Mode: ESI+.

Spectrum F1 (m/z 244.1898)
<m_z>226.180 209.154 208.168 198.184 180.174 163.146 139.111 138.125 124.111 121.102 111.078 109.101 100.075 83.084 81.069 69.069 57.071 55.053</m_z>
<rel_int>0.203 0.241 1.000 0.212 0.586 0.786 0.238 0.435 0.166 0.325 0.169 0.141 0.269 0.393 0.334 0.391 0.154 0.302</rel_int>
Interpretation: Likely formula C13H25NO3 ([M+H]+, ion C13H26NO3+). Retention 792 s.
Fragment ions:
  m/z 55.053 C4H7+
  m/z 57.071 C4H9+
  m/z 69.069 C5H9+
  m/z 81.069 C6H9+
  m/z 83.084 C6H11+
  m/z 100.075 C5H10NO+
  m/z 109.101 C8H13+
  m/z 121.102 C9H13+
  m/z 124.111 C8H14N+
  m/z 139.111 C9H15O+
  m/z 180.174 C12H22N+ (CH2O2 + H2O lost)
  m/z 198.184 C12H24NO+ (CH2O2 lost)
  m/z 208.168 C13H22NO+ (2 H2O lost)
  m/z 209.154 C13H21O2+ (H2O + NH3 lost)
  m/z 226.180 C13H24NO2+ (H2O lost)

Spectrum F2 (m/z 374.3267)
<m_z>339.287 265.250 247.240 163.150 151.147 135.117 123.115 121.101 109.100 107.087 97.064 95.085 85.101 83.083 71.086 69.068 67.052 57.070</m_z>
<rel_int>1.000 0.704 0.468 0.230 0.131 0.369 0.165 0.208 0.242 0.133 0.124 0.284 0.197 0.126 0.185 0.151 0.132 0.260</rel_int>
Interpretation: Likely formula C21H40O4 ([M+NH4]+, ion C21H44NO4+). Retention 981 s.
Fragment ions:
  m/z 57.070 C4H9+
  m/z 67.052 C5H7+
  m/z 71.086 C5H11+
  m/z 85.101 C6H13+
  m/z 95.085 C7H11+
  m/z 97.064 C6H9O+
  m/z 107.087 C8H11+
  m/z 109.100 C8H13+
  m/z 121.101 C9H13+
  m/z 135.117 C10H15+
  m/z 151.147 C11H19+
  m/z 163.150 C12H19+
  m/z 247.240 C18H31+
  m/z 265.250 C18H33O+
  m/z 339.287 C21H39O3+ (H2O + NH3 lost)

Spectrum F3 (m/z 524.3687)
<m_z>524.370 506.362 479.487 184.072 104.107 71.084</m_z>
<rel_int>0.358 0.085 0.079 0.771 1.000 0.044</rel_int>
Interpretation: Ion formula C26H55NO7P+; adduct and structure open. Likely class: Glycerophospholipids. Retention 1007 s.
Fragment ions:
  m/z 71.084 C5H11+
  m/z 104.107 C5H14NO+
  m/z 184.072 C5H15NO4P+
  m/z 506.362 C26H53NO6P+ (H2O lost)
  m/z 524.370 C26H55NO7P+ precursor

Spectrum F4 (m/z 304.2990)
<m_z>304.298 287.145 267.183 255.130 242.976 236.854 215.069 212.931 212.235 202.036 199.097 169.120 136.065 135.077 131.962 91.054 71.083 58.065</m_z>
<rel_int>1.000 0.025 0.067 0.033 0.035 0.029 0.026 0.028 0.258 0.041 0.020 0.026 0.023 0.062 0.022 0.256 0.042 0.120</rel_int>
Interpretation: Ion formula C21H38N+; adduct and structure open. Likely class: Benzene and substituted derivatives. Retention 869 s.
Fragment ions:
  m/z 58.065 C3H8N+
  m/z 91.054 C7H7+
  m/z 212.235 C14H30N+ (C7H8 lost)
  m/z 304.298 C21H38N+ precursor

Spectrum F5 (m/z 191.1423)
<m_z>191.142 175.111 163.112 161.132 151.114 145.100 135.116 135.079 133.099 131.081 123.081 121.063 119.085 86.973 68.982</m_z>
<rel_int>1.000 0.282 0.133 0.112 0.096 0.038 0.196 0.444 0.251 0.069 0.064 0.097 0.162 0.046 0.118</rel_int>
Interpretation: Ion formula C13H19O+; adduct and structure open. Retention 899 s.
Fragment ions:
  m/z 119.085 C9H11+ (C4H8O lost)
  m/z 121.063 C8H9O+ (C5H10 lost)
  m/z 123.081 C8H11O+ (C5H8 lost)
  m/z 135.079 C9H11O+ (C4H8 lost)
  m/z 135.116 C10H15+ (C3H4O lost)
  m/z 145.100 C11H13+ (C2H6O lost)
  m/z 161.132 C12H17+ (CH2O lost)
  m/z 163.112 C11H15O+ (C2H4 lost)
  m/z 175.111 C12H15O+ (CH4 lost)
  m/z 191.142 C13H19O+ precursor

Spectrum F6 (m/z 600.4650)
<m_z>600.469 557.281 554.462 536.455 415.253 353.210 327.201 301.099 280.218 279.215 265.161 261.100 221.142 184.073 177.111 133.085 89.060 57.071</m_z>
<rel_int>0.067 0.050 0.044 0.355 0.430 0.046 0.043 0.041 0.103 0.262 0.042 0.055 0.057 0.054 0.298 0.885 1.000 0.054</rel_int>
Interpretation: Ion formula C30H66NO10+; adduct and structure open. Retention 1039 s.
Fragment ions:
  m/z 57.071 C4H9+
  m/z 89.060 C4H9O2+
  m/z 133.085 C6H13O3+
  m/z 177.111 C8H17O4+
  m/z 279.215 C14H31O5+
  m/z 327.201 C14H31O8+
  m/z 415.253 C18H39O10+
  m/z 536.455 C29H62NO7+ (CH2O2 + H2O lost)
  m/z 600.469 C30H66NO10+ precursor

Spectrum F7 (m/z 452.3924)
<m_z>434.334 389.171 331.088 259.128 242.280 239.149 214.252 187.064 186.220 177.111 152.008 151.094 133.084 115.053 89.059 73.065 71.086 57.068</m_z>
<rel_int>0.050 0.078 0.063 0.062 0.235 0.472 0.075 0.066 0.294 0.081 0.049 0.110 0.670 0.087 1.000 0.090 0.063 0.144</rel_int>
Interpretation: Ion formula C24H54NO6+; adduct and structure open. Retention 952 s.
Fragment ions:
  m/z 71.086 C5H11+
  m/z 73.065 C4H9O+
  m/z 115.053 C9H7+
  m/z 186.220 C12H28N+
  m/z 214.252 C14H32N+
  m/z 239.149 C10H23O6+

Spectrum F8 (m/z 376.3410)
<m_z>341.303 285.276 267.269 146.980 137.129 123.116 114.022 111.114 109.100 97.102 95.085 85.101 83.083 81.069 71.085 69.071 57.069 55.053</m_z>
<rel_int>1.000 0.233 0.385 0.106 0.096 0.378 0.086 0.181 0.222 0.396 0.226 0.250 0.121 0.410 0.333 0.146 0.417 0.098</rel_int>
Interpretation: Ion formula C21H46NO4+; adduct and structure open. Retention 1078 s.
Fragment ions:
  m/z 55.053 C4H7+
  m/z 57.069 C4H9+
  m/z 69.071 C5H9+
  m/z 71.085 C5H11+
  m/z 81.069 C6H9+
  m/z 85.101 C6H13+
  m/z 95.085 C7H11+
  m/z 97.102 C7H13+
  m/z 109.100 C8H13+
  m/z 123.116 C9H15+
  m/z 267.269 C18H35O+
  m/z 285.276 C18H37O2+ (C3H9NO2 lost)
  m/z 341.303 C21H41O3+ (H2O + NH3 lost)

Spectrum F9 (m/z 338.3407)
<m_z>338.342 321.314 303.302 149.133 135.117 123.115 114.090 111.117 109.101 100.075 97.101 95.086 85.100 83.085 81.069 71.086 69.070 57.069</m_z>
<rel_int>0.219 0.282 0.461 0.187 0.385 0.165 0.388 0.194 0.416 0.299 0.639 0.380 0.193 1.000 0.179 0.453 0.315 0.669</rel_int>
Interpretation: C22H43NO, seen as [M+H]+: FA 22:1 amide. Double-bond position and branching are not determined. Retention 1034 s.
Fragment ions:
  m/z 57.069 C4H9+
  m/z 69.070 C5H9+
  m/z 71.086 C5H11+
  m/z 81.069 C6H9+
  m/z 83.085 C6H11+
  m/z 85.100 C6H13+
  m/z 95.086 C7H11+
  m/z 97.101 C7H13+
  m/z 100.075 C5H10NO+
  m/z 109.101 C8H13+
  m/z 111.117 C8H15+
  m/z 114.090 C6H12NO+
  m/z 123.115 C9H15+
  m/z 135.117 C10H15+
  m/z 149.133 C11H17+
  m/z 303.302 C22H39+ (H2O + NH3 lost)
  m/z 321.314 C22H41O+ (NH3 lost)
  m/z 338.342 C22H44NO+ precursor

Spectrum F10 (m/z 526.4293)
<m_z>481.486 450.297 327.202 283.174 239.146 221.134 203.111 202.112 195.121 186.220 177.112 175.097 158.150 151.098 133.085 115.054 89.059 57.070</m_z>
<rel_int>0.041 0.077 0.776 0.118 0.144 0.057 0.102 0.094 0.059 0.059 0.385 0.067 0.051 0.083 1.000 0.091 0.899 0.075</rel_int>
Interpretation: Likely formula C27H56O8 ([M+NH4]+, ion C27H60NO8+). Retention 1061 s.
Candidates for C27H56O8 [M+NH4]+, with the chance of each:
  CCCCCCCCCCCCCOCCOCCOCCOCCOCCOCCOCCO 19%
  CCCCCCCCCCCC(C)OCCOCCOCCOCCOCCOCCOCCO (in silico) 10%
  not listed 71%
Fragment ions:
  m/z 57.070 C4H9+
  m/z 115.054 C9H7+
  m/z 151.098 C6H15O4+
  m/z 175.097 C8H15O4+
  m/z 186.220 C12H28N+
  m/z 195.121 C8H19O5+
  m/z 239.146 C10H23O6+
  m/z 283.174 C12H27O7+
  m/z 327.202 C14H31O8+

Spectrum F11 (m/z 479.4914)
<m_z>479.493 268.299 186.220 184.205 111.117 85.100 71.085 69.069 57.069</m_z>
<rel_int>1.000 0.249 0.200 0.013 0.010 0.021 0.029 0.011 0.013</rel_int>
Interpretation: Likely formula C31H62N2O ([M+H]+, ion C31H63N2O+). Retention 1055 s.
Candidates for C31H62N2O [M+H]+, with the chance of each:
  CCCCCCCCC=CCCCCCCCCNC(=O)NCCCCCCCCCCCC (in silico) 19%
  not listed 81%
Fragment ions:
  m/z 57.069 C4H9+
  m/z 69.069 C5H9+
  m/z 71.085 C5H11+
  m/z 85.100 C6H13+
  m/z 111.117 C8H15+
  m/z 184.205 C12H26N+
  m/z 186.220 C12H28N+
  m/z 268.299 C18H38N+
  m/z 479.493 C31H63N2O+ precursor

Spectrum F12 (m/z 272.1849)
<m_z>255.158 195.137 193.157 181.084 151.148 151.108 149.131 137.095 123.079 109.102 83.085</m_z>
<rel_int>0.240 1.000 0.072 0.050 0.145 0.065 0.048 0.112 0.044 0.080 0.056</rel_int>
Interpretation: Likely formula C14H22O4 ([M+NH4]+, ion C14H26NO4+). Retention 780 s.
Candidates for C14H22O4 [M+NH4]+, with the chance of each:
  CCC1(C(C)C)OC(=O)C(=C(C)OC(C)=O)C1C 16%
  CC(C)(C)CC(C)(C)C1=CC(=O)OC1CC(=O)O 6%
  CCC1(CC)OC(=O)C(=C(C)OC(C)=O)C1(C)C 5%
  not listed 73%
Fragment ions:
  m/z 83.085 C6H11+
  m/z 109.102 C8H13+
  m/z 123.079 C8H11O+
  m/z 137.095 C9H13O+
  m/z 149.131 C11H17+
  m/z 151.148 C11H19+
  m/z 193.157 C13H21O+ (CH5NO3 lost)
  m/z 195.137 C12H19O2+ (C2H7NO2 lost)
  m/z 255.158 C14H23O4+ (NH3 lost)

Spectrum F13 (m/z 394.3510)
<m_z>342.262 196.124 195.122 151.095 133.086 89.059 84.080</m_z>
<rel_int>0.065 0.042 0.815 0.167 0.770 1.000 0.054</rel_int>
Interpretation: Likely formula C21H44O5 ([M+NH4]+, ion C21H48NO5+). Likely class: Organooxygen compounds. Retention 1058 s.
Candidates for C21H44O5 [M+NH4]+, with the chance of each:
  2-[2-[2-(2-tridecoxyethoxy)ethoxy]ethoxy]ethanol, CCCCCCCCCCCCCOCCOCCOCCOCCO 13%
  2-[2-[2-(2-tridecan-7-yloxyethoxy)ethoxy]ethoxy]ethanol, CCCCCCC(CCCCCC)OCCOCCOCCOCCO 6%
  CCCCCCCCCCCC(C)OCCOCCOCCOCCO (in silico) 4%
  not listed 77%
Fragment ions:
  m/z 151.095 C6H15O4+
  m/z 195.122 C8H19O5+

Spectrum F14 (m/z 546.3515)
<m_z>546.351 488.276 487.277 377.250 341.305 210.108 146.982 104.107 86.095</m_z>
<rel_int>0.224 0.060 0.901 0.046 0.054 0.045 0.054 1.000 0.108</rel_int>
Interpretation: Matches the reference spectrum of LPC 18:0: C26H54NO7P, ion [M+Na]+. Retention 1008 s.
Fragment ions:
  m/z 86.095 C5H12N+
  m/z 104.107 C5H14NO+
  m/z 146.982 C2H5NaO4P+
  m/z 341.305 C21H41O3+
  m/z 487.277 C23H45NaO7P+ (C3H9N lost)
  m/z 546.351 C26H54NNaO7P+ precursor

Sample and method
Acquired on: 6545 Q-TOF LC/MS
Run type: blank
Title: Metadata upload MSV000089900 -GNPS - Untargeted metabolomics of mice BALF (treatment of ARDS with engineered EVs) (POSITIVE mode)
